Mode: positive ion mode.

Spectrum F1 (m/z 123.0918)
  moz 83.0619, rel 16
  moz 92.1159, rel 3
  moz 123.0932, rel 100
Composition C7H11N2+; not identified further. Estimated probability 0.99. RT 11.7 min.
Annotated peaks: 83.0619: C4H7N2+ | 123.0932: C7H11N2+ (precursor)

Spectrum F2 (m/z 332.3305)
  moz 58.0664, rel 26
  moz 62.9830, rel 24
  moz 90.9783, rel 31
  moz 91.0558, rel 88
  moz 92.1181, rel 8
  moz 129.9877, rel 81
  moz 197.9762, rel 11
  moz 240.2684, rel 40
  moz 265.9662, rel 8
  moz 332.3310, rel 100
Benzyl-dimethyl-tetradecylammonium, CCCCCCCCCCCCCC[N+](C)(C)Cc1ccccc1 or a close isomer (C23H42N, [M]+). Likely class: Benzene and substituted derivatives. Estimated probability 0.99. RT 11.7 min.
Annotated peaks: 58.0664: C3H8N+ | 91.0558: C7H7+ | 240.2684: C16H34N+ | 332.3310: C23H42N+ (precursor)
Candidates for C23H42N [M]+, with the chance of each: Benzyl-dimethyl-tetradecylammonium, CCCCCCCCCCCCCC[N+](C)(C)Cc1ccccc1, p=44% | other, p=56%

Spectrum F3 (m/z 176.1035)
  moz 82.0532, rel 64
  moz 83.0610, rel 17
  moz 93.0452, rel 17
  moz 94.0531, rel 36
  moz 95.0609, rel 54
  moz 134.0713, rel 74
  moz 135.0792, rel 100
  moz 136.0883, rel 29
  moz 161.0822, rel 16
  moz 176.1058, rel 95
Composition C9H15NNaO+; not identified further. This ion alone may not settle the call. Estimated probability 0.95. RT 12.0 min.
Annotated peaks: 135.0792: C7H12NaO+ | 176.1058: C9H15NNaO+ (precursor)

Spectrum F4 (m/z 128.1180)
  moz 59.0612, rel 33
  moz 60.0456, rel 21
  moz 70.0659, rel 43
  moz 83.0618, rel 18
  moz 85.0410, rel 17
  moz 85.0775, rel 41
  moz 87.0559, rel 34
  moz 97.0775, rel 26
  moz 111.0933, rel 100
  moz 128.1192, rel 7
Composition C6H14N3+; not identified further. Estimated probability 1.00. RT 12.0 min.
Annotated peaks: 59.0612: C2H7N2+ | 70.0659: C4H8N+ | 83.0618: C4H7N2+ | 85.0775: C4H9N2+ | 97.0775: C5H9N2+ | 111.0933: C6H11N2+ | 128.1192: C6H14N3+ (precursor)

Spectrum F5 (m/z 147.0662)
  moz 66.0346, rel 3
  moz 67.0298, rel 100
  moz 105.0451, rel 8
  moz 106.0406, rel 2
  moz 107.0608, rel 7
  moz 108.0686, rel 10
Composition C7H7N4+; not identified further. May be an in-source fragment. Estimated probability 0.98. RT 12.3 min.
Annotated peaks: 67.0298: C3H3N2+ | 105.0451: C6H5N2+ | 107.0608: C6H7N2+

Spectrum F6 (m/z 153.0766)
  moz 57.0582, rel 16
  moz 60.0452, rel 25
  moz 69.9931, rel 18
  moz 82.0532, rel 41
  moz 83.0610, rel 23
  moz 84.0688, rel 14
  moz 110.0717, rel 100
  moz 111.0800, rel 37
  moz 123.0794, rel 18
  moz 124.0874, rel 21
Composition C6H9N4O+; not identified further. This ion alone may not settle the call. Estimated probability 0.91. RT 12.4 min.
Annotated peaks: 60.0452: C2H6NO+ | 83.0610: C4H7N2+ | 110.0717: C5H8N3+

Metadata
Organism listed for the study: Law enforcement seizures, Powder
Material: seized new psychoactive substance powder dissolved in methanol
Extract: methanol
Data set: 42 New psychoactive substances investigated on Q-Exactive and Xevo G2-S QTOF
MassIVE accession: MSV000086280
